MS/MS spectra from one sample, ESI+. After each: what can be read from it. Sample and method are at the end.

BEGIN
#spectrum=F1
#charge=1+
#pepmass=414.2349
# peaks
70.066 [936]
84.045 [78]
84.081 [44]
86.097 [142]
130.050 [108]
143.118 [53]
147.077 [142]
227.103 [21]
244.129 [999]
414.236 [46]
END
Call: C18H32N5O6+; most likely C18H31N5O6 as [M+H]+. No structure assigned. Class: Polypeptides. RT 2.7 min. Collision energy 57.
Candidates for C18H31N5O6 [M+H]+, with the chance of each: 0.06 CC(C)CC(NC(=O)CN)C(=O)N1CCCC1C(=O)NC(CCC(N)=O)C(=O)O (in silico) | 0.05 CCC(C)C(NC(=O)CN)C(=O)N1CCCC1C(=O)NC(CCC(N)=O)C(=O)O (in silico) | 0.89 other
Peaks: m/z 70.066 C4H8N+ | m/z 84.045 C4H6NO+ | m/z 84.081 C5H10N+ | m/z 86.097 C5H12N+ | m/z 130.050 C5H8NO3+ | m/z 143.118 C7H15N2O+ | m/z 147.077 C5H11N2O3+ | m/z 244.129 C10H18N3O4+ | m/z 414.236 C18H32N5O6+ (precursor)

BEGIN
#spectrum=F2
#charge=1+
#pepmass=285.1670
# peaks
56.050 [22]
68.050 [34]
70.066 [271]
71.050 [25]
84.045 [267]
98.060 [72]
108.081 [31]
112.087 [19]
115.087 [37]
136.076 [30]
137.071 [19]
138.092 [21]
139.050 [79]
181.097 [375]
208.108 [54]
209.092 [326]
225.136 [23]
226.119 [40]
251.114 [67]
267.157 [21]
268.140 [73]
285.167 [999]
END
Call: C11H21N6O3+; most likely C11H20N6O3 as [M+H]+. No structure assigned. Class: Carboxylic acids and derivatives. RT 2.7 min. Collision energy 57.
Candidates for C11H20N6O3 [M+H]+, with the chance of each: 0.14 N=C(N)NCCCC1NC(=O)C(CCC(N)=O)NC1=O (in silico) | 0.86 other
Peaks: m/z 56.050 C3H6N+ | m/z 68.050 C4H6N+ | m/z 70.066 C4H8N+ | m/z 71.050 C4H7O+ | m/z 84.045 C4H6NO+ | m/z 98.060 C5H8NO+ | m/z 108.081 C7H10N+ | m/z 112.087 C5H10N3+ | m/z 115.087 C5H11N2O+ | m/z 136.076 C8H10NO+ | m/z 137.071 C7H9N2O+ | m/z 138.092 C8H12NO+ | m/z 139.050 C6H7N2O2+ | m/z 181.097 C9H13N2O2+ | m/z 208.108 C10H14N3O2+ (CH7N3O lost) | m/z 225.136 C10H17N4O2+ (CH4N2O lost) | m/z 226.119 C10H16N3O3+ (CH5N3 lost) | m/z 267.157 C11H19N6O2+ (H2O lost) | m/z 268.140 C11H18N5O3+ (NH3 lost) | m/z 285.167 C11H21N6O3+ (precursor)

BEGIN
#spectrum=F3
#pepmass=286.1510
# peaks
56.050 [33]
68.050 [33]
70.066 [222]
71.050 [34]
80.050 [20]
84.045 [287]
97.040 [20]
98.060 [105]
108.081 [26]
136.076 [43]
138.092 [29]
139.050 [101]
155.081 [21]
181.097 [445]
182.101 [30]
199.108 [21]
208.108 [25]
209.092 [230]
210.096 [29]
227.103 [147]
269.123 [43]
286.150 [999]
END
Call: Unassigned. RT 2.7 min. Collision energy 57.

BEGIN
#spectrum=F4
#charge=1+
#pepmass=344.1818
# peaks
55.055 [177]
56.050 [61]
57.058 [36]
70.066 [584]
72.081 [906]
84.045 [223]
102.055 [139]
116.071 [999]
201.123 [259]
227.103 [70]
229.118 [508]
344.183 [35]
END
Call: C15H26N3O6+; most likely C15H25N3O6 as [M+H]+. No structure assigned. Class: Carboxylic acids and derivatives. RT 2.7 min. Collision energy 57.
Candidates for C15H25N3O6 [M+H]+, with the chance of each: 0.38 Val-Glu-Pro, CC(C)C(N)C(=O)NC(CCC(=O)O)C(=O)N1CCCC1C(=O)O | 0.11 Glu-Val-Pro, CC(C)C(NC(=O)C(N)CCC(=O)O)C(=O)N1CCCC1C(=O)O | 0.51 other
Peaks: m/z 55.055 C4H7+ | m/z 56.050 C3H6N+ | m/z 70.066 C4H8N+ | m/z 72.081 C4H10N+ | m/z 84.045 C4H6NO+ | m/z 102.055 C4H8NO2+ | m/z 116.071 C5H10NO2+ | m/z 201.123 C9H17N2O3+ | m/z 227.103 C10H15N2O4+ | m/z 229.118 C10H17N2O4+ | m/z 344.183 C15H26N3O6+ (precursor)

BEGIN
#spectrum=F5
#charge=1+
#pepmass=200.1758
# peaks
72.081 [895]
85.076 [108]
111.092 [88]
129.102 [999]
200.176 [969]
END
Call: Composition C10H22N3O+; not identified further. RT 2.7 min. Collision energy 57.
Peaks: m/z 72.081 C4H10N+ | m/z 85.076 C4H9N2+ | m/z 111.092 C6H11N2+ (C4H11NO lost) | m/z 129.102 C6H13N2O+ (C4H9N lost) | m/z 200.176 C10H22N3O+ (precursor)

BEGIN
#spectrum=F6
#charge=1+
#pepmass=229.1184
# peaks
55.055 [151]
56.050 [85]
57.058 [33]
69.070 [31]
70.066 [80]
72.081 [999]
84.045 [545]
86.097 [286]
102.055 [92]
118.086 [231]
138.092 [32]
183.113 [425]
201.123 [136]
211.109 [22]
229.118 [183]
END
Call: Composition C10H17N2O4+; not identified further. Class: Carboxylic acids and derivatives. RT 2.7 min. Collision energy 57.
Peaks: m/z 55.055 C4H7+ | m/z 56.050 C3H6N+ | m/z 70.066 C4H8N+ | m/z 72.081 C4H10N+ | m/z 84.045 C4H6NO+ | m/z 86.097 C5H12N+ | m/z 102.055 C4H8NO2+ | m/z 118.086 C5H12NO2+ | m/z 183.113 C9H15N2O2+ (CH2O2 lost) | m/z 201.123 C9H17N2O3+ (CO lost) | m/z 229.118 C10H17N2O4+ (precursor)

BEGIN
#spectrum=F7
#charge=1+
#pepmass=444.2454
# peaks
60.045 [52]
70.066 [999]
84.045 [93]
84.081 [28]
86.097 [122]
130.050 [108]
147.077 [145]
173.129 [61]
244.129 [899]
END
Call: C19H34N5O7+; most likely C19H33N5O7 as [M+H]+. No structure assigned. RT 2.7 min. Collision energy 57.
Peaks: m/z 60.045 C2H6NO+ | m/z 70.066 C4H8N+ | m/z 84.045 C4H6NO+ | m/z 86.097 C5H12N+ | m/z 130.050 C5H8NO3+ | m/z 147.077 C5H11N2O3+ | m/z 173.129 C8H17N2O2+ | m/z 244.129 C10H18N3O4+

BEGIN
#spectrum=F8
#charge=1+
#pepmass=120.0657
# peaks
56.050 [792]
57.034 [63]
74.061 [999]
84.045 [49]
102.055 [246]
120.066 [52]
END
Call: C4H10NO3+; most likely C4H9NO3 as [M+H]+. No structure assigned. RT 2.7 min. Collision energy 57.
Candidates for C4H9NO3 [M+H]+, with the chance of each: 0.16 threonine, CC(O)C(N)C(=O)O | 0.84 other
Peaks: m/z 56.050 C3H6N+ (CH2O2 + H2O lost) | m/z 57.034 C3H5O+ (CH5NO2 lost) | m/z 74.061 C3H8NO+ (CH2O2 lost) | m/z 84.045 C4H6NO+ (2 H2O lost) | m/z 102.055 C4H8NO2+ (H2O lost) | m/z 120.066 C4H10NO3+ (precursor)

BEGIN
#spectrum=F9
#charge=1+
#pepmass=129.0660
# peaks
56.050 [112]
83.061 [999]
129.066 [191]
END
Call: Composition C5H9N2O2+; not identified further. Possibly formed in the source. RT 2.7 min. Collision energy 57.
Peaks: m/z 56.050 C3H6N+ (C2H3NO2 lost) | m/z 83.061 C4H7N2+ (CH2O2 lost) | m/z 129.066 C5H9N2O2+ (precursor)

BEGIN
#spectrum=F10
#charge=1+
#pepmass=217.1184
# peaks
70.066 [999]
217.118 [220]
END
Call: Composition C9H17N2O4+; not identified further. Class: Carboxylic acids and derivatives. RT 2.7 min. Collision energy 57.
Candidates for C9H16N2O4 [M+H]+, with the chance of each: 0.12 2,5-Bis(acetylamino)pentanoic acid, CC(=O)NCCCC(NC(C)=O)C(=O)O | 0.04 prolylthreonine, CC(O)C(NC(=O)C1CCCN1)C(=O)O | 0.84 other
Peaks: m/z 70.066 C4H8N+ | m/z 217.118 C9H17N2O4+ (precursor)

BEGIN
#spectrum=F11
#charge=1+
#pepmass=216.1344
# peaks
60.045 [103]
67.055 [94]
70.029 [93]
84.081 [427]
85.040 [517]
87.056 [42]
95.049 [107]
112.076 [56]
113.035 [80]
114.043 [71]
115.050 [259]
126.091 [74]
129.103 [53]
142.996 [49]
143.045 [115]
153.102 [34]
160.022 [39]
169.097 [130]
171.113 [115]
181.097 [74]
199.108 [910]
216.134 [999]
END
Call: Composition C9H18N3O3+; not identified further. Class: Carboxylic acids and derivatives. RT 2.7 min. Collision energy 57.
Peaks: m/z 60.045 C2H6NO+ | m/z 67.055 C5H7+ | m/z 70.029 C3H4NO+ | m/z 84.081 C5H10N+ | m/z 85.040 C3H5N2O+ | m/z 87.056 C3H7N2O+ | m/z 95.049 C6H7O+ | m/z 112.076 C6H10NO+ | m/z 113.035 C4H5N2O2+ | m/z 115.050 C4H7N2O2+ | m/z 126.091 C7H12NO+ (C2H6N2O2 lost) | m/z 129.103 C6H13N2O+ (C3H5NO2 lost) | m/z 143.045 C5H7N2O3+ (C4H11N lost) | m/z 169.097 C8H13N2O2+ (CH5NO lost) | m/z 171.113 C8H15N2O2+ (CH3NO lost) | m/z 181.097 C9H13N2O2+ (H2O + NH3 lost) | m/z 199.108 C9H15N2O3+ (NH3 lost) | m/z 216.134 C9H18N3O3+ (precursor)

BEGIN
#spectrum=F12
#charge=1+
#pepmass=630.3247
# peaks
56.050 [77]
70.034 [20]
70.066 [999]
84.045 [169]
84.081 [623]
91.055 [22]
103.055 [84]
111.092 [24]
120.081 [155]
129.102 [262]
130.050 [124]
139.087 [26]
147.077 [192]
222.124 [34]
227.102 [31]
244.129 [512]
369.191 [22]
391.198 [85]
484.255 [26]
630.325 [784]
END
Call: C30H44N7O8+; most likely C30H43N7O8 as [M+H]+. No structure assigned. Class: Polypeptides. RT 2.7 min. Collision energy 57.
Candidates for C30H43N7O8 [M+H]+, with the chance of each: 0.23 NCCCCC(NC(=O)C1CCC(=O)N1)C(=O)NC(Cc1ccccc1)C(=O)N1CCCC1C(=O)NC(CCC(N)=O)C(=O)O (in silico) | 0.77 other
Peaks: m/z 56.050 C3H6N+ | m/z 70.066 C4H8N+ | m/z 84.045 C4H6NO+ | m/z 84.081 C5H10N+ | m/z 103.055 C8H7+ | m/z 120.081 C8H10N+ | m/z 129.102 C6H13N2O+ | m/z 130.050 C5H8NO3+ | m/z 147.077 C5H11N2O3+ | m/z 244.129 C10H18N3O4+ | m/z 391.198 C19H27N4O5+ | m/z 630.325 C30H44N7O8+ (precursor)

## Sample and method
Mass spectrometer: Thermo Q Exactive HF hybrid Orbitrap
Preparation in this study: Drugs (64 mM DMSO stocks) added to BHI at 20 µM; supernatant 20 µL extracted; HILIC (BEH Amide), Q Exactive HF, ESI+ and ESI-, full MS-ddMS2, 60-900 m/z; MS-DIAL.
Material: bacterial growth medium
Medium: Brain Heart Infusion
Run type: medium control
Dose: 20 µM
This injection: sample source: bacterial growth media
Project: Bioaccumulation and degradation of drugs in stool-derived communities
